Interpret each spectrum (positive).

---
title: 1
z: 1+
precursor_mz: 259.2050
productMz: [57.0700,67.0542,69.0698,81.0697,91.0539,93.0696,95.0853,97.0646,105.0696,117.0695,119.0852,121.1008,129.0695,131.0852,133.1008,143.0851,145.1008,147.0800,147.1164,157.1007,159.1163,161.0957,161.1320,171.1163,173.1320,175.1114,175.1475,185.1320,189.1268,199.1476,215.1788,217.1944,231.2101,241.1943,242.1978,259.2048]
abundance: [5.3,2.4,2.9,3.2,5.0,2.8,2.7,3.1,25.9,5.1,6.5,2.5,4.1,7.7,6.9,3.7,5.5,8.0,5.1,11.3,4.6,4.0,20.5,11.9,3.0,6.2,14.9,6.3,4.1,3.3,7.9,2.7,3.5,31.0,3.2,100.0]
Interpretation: Ion formula C18H27O+; adduct and structure open. Elutes at 6.1 min.
Peak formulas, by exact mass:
259.2048 precursor
241.1943 C18H25+ loss of H2O
231.2101 C17H27+ loss of CO
217.1944 C16H25+ loss of C2H2O
215.1788 C16H23+ loss of C2H4O
199.1476 C15H19+ loss of C3H8O
189.1268 C13H17O+ loss of C5H10
185.1320 C14H17+ loss of C4H10O
175.1475 C13H19+ loss of C5H8O
175.1114 C12H15O+ loss of C6H12
173.1320 C13H17+ loss of C5H10O
171.1163 C13H15+ loss of C5H12O
161.1320 C12H17+ loss of C6H10O
161.0957 C11H13O+ loss of C7H14
159.1163 C12H15+ loss of C6H12O
157.1007 C12H13+ loss of C6H14O
147.1164 C11H15+ loss of C7H12O
147.0800 C10H11O+ loss of C8H16
145.1008 C11H13+ loss of C7H14O
143.0851 C11H11+ loss of C7H16O
133.1008 C10H13+ loss of C8H14O
131.0852 C10H11+ loss of C8H16O
129.0695 C10H9+ loss of C8H18O
119.0852 C9H11+ loss of C9H16O
117.0695 C9H9+ loss of C9H18O
105.0696 C8H9+ loss of C10H18O
97.0646 C6H9O+ loss of C12H18
95.0853 C7H11+ loss of C11H16O
93.0696 C7H9+ loss of C11H18O
91.0539 C7H7+ loss of C11H20O
81.0697 C6H9+ loss of C12H18O
69.0698 C5H9+ loss of C13H18O
67.0542 C5H7+ loss of C13H20O
57.0700 C4H9+

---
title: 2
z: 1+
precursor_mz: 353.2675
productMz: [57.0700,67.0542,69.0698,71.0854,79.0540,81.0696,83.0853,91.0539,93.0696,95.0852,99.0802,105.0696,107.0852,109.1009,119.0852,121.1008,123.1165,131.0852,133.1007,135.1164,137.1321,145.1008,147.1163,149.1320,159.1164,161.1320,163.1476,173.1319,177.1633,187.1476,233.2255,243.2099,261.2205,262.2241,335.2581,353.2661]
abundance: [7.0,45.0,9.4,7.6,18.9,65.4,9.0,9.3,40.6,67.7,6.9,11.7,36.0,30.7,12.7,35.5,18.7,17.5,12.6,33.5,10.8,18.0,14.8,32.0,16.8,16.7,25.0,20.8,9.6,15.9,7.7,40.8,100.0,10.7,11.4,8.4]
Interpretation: Lipid MG 18:3 (C21H36O4, [M+H]+); chains and positions are not fixed. Elutes at 6.1 min.
Peak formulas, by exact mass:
353.2661 precursor
335.2581 C21H35O3+ loss of H2O
261.2205 C18H29O+ loss of C3H8O3
243.2099 C18H27+ loss of C3H10O4
233.2255 C17H29+ loss of C4H8O4
187.1476 C14H19+ loss of C7H18O4
177.1633 C13H21+ loss of C8H16O4
173.1319 C13H17+ loss of C8H20O4
163.1476 C12H19+ loss of C9H18O4
161.1320 C12H17+ loss of C9H20O4
159.1164 C12H15+ loss of C9H22O4
149.1320 C11H17+
147.1163 C11H15+
145.1008 C11H13+
137.1321 C10H17+
135.1164 C10H15+
133.1007 C10H13+
131.0852 C10H11+
123.1165 C9H15+
119.0852 C9H11+
109.1009 C8H13+
107.0852 C8H11+
105.0696 C8H9+
99.0802 C6H11O+
95.0852 C7H11+
93.0696 C7H9+
91.0539 C7H7+
83.0853 C6H11+
81.0696 C6H9+
79.0540 C6H7+
71.0854 C5H11+
69.0698 C5H9+
67.0542 C5H7+
57.0700 C4H9+

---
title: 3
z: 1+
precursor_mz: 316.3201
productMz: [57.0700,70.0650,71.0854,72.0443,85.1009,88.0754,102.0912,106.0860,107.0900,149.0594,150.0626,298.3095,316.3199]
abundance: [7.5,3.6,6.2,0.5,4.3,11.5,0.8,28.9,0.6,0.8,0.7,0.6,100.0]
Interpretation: Ion formula C19H42NO2+; adduct and structure open. Elutes at 6.0 min.
Peak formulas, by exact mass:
316.3199 precursor
85.1009 C6H13+
71.0854 C5H11+
57.0700 C4H9+

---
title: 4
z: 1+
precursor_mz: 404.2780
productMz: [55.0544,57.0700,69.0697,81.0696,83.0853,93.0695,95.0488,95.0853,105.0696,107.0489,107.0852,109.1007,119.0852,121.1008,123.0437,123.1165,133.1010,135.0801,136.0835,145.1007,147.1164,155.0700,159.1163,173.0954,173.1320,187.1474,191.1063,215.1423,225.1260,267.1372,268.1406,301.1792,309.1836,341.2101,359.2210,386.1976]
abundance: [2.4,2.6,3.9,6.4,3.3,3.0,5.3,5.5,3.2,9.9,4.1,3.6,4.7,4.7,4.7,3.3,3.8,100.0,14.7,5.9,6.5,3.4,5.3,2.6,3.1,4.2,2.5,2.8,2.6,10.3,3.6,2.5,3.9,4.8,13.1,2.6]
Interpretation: Likely formula C24H34O4 ([M+NH4]+, ion C24H38NO4+). Elutes at 6.1 min.
Peak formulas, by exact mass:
359.2210 C22H31O4+ loss of C2H7N
341.2101 C22H29O3+ loss of C2H9NO
187.1474 C14H19+
159.1163 C12H15+
147.1164 C11H15+
145.1007 C11H13+
135.0801 C9H11O+
123.0437 C7H7O2+
119.0852 C9H11+
107.0852 C8H11+
107.0489 C7H7O+
95.0853 C7H11+
95.0488 C6H7O+
81.0696 C6H9+

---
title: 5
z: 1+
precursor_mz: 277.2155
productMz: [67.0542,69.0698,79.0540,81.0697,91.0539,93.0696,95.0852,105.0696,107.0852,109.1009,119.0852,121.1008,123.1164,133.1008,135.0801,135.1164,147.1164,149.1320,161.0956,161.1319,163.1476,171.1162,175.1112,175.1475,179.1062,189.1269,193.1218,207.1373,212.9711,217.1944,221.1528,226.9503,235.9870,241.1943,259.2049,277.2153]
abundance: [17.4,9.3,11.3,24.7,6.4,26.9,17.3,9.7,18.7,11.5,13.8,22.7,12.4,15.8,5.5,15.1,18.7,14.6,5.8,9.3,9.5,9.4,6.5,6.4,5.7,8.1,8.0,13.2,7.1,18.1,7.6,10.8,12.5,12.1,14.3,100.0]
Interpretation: Ion formula C18H29O2+; adduct and structure open. Elutes at 6.1 min.
Peak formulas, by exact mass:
277.2153 precursor
259.2049 C18H27O+ loss of H2O
241.1943 C18H25+ loss of 2 H2O
221.1528 C14H21O2+ loss of C4H8
217.1944 C16H25+ loss of C2H4O2
207.1373 C13H19O2+ loss of C5H10
193.1218 C12H17O2+ loss of C6H12
189.1269 C13H17O+ loss of C5H12O
179.1062 C11H15O2+ loss of C7H14
175.1475 C13H19+ loss of C5H10O2
175.1112 C12H15O+ loss of C6H14O
163.1476 C12H19+ loss of C6H10O2
161.1319 C12H17+ loss of C6H12O2
161.0956 C11H13O+ loss of C7H16O
149.1320 C11H17+ loss of C7H12O2
147.1164 C11H15+ loss of C7H14O2
135.1164 C10H15+ loss of C8H14O2
135.0801 C9H11O+ loss of C9H18O
133.1008 C10H13+ loss of C8H16O2
123.1164 C9H15+ loss of C9H14O2
119.0852 C9H11+ loss of C9H18O2
109.1009 C8H13+ loss of C10H16O2
107.0852 C8H11+ loss of C10H18O2
105.0696 C8H9+ loss of C10H20O2
95.0852 C7H11+ loss of C11H18O2
93.0696 C7H9+ loss of C11H20O2
91.0539 C7H7+ loss of C11H22O2
81.0697 C6H9+ loss of C12H20O2
79.0540 C6H7+ loss of C12H22O2
69.0698 C5H9+
67.0542 C5H7+

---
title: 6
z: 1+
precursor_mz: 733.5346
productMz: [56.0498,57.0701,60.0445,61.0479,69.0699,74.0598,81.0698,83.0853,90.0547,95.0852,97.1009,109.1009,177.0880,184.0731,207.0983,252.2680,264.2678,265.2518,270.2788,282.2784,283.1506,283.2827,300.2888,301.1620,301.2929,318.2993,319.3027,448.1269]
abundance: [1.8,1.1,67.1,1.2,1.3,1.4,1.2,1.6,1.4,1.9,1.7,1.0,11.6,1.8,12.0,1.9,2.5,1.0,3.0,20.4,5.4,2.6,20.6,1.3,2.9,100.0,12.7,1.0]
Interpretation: Not annotated. Elutes at 5.9 min.

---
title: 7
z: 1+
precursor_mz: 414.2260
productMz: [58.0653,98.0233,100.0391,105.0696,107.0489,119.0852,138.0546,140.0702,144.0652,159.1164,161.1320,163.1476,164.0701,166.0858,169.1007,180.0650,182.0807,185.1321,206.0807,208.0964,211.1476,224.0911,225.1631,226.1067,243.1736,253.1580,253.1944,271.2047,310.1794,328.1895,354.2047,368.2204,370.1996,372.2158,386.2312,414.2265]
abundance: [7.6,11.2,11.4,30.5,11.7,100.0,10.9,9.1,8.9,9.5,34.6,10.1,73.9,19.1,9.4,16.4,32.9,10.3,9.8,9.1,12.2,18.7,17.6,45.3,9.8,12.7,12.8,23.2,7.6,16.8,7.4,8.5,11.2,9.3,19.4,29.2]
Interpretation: Ion formula C24H32NO5+; adduct and structure open. Elutes at 5.9 min.
Peak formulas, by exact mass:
414.2265 precursor
386.2312 C23H32NO4+ loss of CO
372.2158 C22H30NO4+ loss of C2H2O
370.1996 C22H28NO4+ loss of C2H4O
368.2204 C23H30NO3+ loss of CH2O2
354.2047 C22H28NO3+ loss of C2H4O2
328.1895 C20H26NO3+ loss of C4H6O2
310.1794 C20H24NO2+ loss of C4H8O3
271.2047 C19H27O+ loss of C5H5NO4
253.1944 C19H25+ loss of C5H7NO5
253.1580 C18H21O+ loss of C6H11NO4
243.1736 C17H23O+ loss of C7H9NO4
226.1067 C11H16NO4+ loss of C13H16O
225.1631 C17H21+ loss of C7H11NO5
224.0911 C11H14NO4+ loss of C13H18O
211.1476 C16H19+
208.0964 C11H14NO3+
206.0807 C11H12NO3+
185.1321 C14H17+
182.0807 C9H12NO3+
180.0650 C9H10NO3+
169.1007 C13H13+
166.0858 C9H12NO2+
164.0701 C9H10NO2+
163.1476 C12H19+
161.1320 C12H17+
159.1164 C12H15+
144.0652 C6H10NO3+
140.0702 C7H10NO2+
138.0546 C7H8NO2+
119.0852 C9H11+
107.0489 C7H7O+
105.0696 C8H9+
100.0391 C4H6NO2+
98.0233 C4H4NO2+
58.0653 C3H8N+

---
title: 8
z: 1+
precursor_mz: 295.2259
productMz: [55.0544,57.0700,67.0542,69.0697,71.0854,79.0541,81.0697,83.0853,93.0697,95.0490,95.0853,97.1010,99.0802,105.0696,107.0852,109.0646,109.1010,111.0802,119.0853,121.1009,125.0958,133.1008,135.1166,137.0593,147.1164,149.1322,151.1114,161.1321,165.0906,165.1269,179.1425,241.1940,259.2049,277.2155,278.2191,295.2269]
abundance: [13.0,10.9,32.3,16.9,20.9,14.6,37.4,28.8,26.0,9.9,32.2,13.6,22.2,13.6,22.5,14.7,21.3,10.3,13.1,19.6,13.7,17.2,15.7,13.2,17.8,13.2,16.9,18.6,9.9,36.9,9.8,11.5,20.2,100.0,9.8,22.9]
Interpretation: Ion formula C18H31O3+; adduct and structure open. Elutes at 6.0 min.
Peak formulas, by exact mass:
295.2269 precursor
277.2155 C18H29O2+ loss of H2O
259.2049 C18H27O+ loss of 2 H2O
241.1940 C18H25+ loss of 3 H2O
179.1425 C12H19O+ loss of C6H12O2
165.1269 C11H17O+ loss of C7H14O2
165.0906 C10H13O2+ loss of C8H18O
161.1321 C12H17+ loss of C6H14O3
151.1114 C10H15O+ loss of C8H16O2
149.1322 C11H17+ loss of C7H14O3
147.1164 C11H15+ loss of C7H16O3
137.0593 C8H9O2+ loss of C10H22O
135.1166 C10H15+ loss of C8H16O3
133.1008 C10H13+ loss of C8H18O3
125.0958 C8H13O+ loss of C10H18O2
119.0853 C9H11+ loss of C9H20O3
111.0802 C7H11O+ loss of C11H20O2
109.1010 C8H13+ loss of C10H18O3
109.0646 C7H9O+ loss of C11H22O2
107.0852 C8H11+ loss of C10H20O3
105.0696 C8H9+ loss of C10H22O3
99.0802 C6H11O+ loss of C12H20O2
97.1010 C7H13+ loss of C11H18O3
95.0853 C7H11+
95.0490 C6H7O+
93.0697 C7H9+
83.0853 C6H11+
81.0697 C6H9+
79.0541 C6H7+
71.0854 C5H11+
69.0697 C5H9+
67.0542 C5H7+
57.0700 C4H9+
55.0544 C4H7+

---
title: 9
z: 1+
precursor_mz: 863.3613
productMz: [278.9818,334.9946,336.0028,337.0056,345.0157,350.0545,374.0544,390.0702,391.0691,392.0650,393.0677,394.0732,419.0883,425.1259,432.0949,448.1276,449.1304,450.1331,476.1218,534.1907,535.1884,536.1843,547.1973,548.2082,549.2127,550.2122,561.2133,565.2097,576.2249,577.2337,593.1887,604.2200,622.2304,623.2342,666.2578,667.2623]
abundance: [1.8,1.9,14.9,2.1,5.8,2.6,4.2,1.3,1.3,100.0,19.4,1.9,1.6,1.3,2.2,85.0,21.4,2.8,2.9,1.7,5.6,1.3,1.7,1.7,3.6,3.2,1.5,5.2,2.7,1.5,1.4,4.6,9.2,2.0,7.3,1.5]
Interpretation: Unassigned. Elutes at 5.9 min.

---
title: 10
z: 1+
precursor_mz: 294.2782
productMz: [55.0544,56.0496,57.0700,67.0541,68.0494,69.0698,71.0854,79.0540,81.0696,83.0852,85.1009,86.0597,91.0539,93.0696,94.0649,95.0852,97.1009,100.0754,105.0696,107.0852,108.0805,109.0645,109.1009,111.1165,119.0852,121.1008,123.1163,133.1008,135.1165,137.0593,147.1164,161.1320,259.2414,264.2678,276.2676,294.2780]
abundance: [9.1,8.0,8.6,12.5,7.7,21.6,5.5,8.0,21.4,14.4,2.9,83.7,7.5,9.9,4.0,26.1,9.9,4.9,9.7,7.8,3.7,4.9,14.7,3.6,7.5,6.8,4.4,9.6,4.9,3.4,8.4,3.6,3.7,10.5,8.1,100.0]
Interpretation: Ion formula C19H36NO+; adduct and structure open. Elutes at 6.1 min.
Peak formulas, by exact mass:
294.2780 precursor
276.2676 C19H34N+ loss of H2O
264.2678 C18H34N+ loss of CH2O
259.2414 C19H31+ loss of H2O + NH3
161.1320 C12H17+ loss of C7H19NO
147.1164 C11H15+ loss of C8H21NO
135.1165 C10H15+ loss of C9H21NO
133.1008 C10H13+ loss of C9H23NO
123.1163 C9H15+ loss of C10H21NO
119.0852 C9H11+ loss of C10H25NO
111.1165 C8H15+ loss of C11H21NO
109.1009 C8H13+ loss of C11H23NO
109.0645 C7H9O+ loss of C12H27N
108.0805 C7H10N+ loss of C12H26O
107.0852 C8H11+ loss of C11H25NO
105.0696 C8H9+ loss of C11H27NO
100.0754 C5H10NO+ loss of C14H26
97.1009 C7H13+ loss of C12H23NO
95.0852 C7H11+ loss of C12H25NO
94.0649 C6H8N+
93.0696 C7H9+
91.0539 C7H7+
86.0597 C4H8NO+
83.0852 C6H11+
81.0696 C6H9+
79.0540 C6H7+
71.0854 C5H11+
69.0698 C5H9+
68.0494 C4H6N+
67.0541 C5H7+
57.0700 C4H9+
56.0496 C3H6N+
55.0544 C4H7+

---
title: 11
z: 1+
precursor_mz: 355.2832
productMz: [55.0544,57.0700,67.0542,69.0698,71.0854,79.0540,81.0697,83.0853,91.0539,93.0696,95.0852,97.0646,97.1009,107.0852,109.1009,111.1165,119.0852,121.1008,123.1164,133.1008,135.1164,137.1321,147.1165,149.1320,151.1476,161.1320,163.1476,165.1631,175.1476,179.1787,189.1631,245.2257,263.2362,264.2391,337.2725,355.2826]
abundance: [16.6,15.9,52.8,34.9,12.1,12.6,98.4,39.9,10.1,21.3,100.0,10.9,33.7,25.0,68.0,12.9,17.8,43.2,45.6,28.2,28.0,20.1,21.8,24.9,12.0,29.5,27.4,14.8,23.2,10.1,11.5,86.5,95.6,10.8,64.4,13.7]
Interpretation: Ion formula C21H39O4+; adduct and structure open. Elutes at 6.0 min.
Peak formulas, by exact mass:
355.2826 precursor
337.2725 C21H37O3+ loss of H2O
263.2362 C18H31O+ loss of C3H8O3
245.2257 C18H29+ loss of C3H10O4
189.1631 C14H21+ loss of C7H18O4
179.1787 C13H23+ loss of C8H16O4
175.1476 C13H19+ loss of C8H20O4
165.1631 C12H21+ loss of C9H18O4
163.1476 C12H19+ loss of C9H20O4
161.1320 C12H17+ loss of C9H22O4
151.1476 C11H19+
149.1320 C11H17+
147.1165 C11H15+
137.1321 C10H17+
135.1164 C10H15+
133.1008 C10H13+
123.1164 C9H15+
119.0852 C9H11+
111.1165 C8H15+
109.1009 C8H13+
107.0852 C8H11+
97.1009 C7H13+
97.0646 C6H9O+
95.0852 C7H11+
93.0696 C7H9+
91.0539 C7H7+
83.0853 C6H11+
81.0697 C6H9+
79.0540 C6H7+
71.0854 C5H11+
69.0698 C5H9+
67.0542 C5H7+
57.0700 C4H9+
55.0544 C4H7+

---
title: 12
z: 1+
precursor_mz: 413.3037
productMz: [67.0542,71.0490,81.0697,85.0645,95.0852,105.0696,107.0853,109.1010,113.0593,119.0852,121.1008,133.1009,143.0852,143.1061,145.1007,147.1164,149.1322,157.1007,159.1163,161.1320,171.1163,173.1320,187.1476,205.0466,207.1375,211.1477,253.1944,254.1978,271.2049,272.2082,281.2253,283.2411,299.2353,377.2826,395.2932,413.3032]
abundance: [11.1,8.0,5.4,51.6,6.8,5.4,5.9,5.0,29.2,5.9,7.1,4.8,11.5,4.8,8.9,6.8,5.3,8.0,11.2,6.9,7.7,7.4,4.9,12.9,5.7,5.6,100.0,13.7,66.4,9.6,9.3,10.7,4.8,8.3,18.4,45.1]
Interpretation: Ion formula C27H41O3+; adduct and structure open. Class: Steroids and steroid derivatives. Elutes at 6.1 min.
Peak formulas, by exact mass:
413.3032 precursor
395.2932 C27H39O2+ loss of H2O
377.2826 C27H37O+ loss of 2 H2O
299.2353 C21H31O+ loss of C6H10O2
283.2411 C21H31+ loss of C6H10O3
281.2253 C21H29+ loss of C6H12O3
271.2049 C19H27O+ loss of C8H14O2
253.1944 C19H25+ loss of C8H16O3
211.1477 C16H19+
207.1375 C13H19O2+
187.1476 C14H19+
173.1320 C13H17+
171.1163 C13H15+
161.1320 C12H17+
159.1163 C12H15+
157.1007 C12H13+
149.1322 C11H17+
147.1164 C11H15+
145.1007 C11H13+
143.1061 C8H15O2+
143.0852 C11H11+
133.1009 C10H13+
119.0852 C9H11+
113.0593 C6H9O2+
109.1010 C8H13+
107.0853 C8H11+
105.0696 C8H9+
95.0852 C7H11+
85.0645 C5H9O+
81.0697 C6H9+
71.0490 C4H7O+
67.0542 C5H7+

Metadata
Organism: Alternaria
Mass spectrometer: Q Exactive
Study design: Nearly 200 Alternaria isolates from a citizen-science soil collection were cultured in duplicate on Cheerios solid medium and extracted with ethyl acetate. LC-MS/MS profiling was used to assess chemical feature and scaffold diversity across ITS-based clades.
Extract: ethyl acetate
Time: 3 weeks
Material: fungal culture extract
Method: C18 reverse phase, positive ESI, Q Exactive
Dataset: Chemical and Genetic Fungal Diversity
Keywords: LCMS, ALTERNARIA
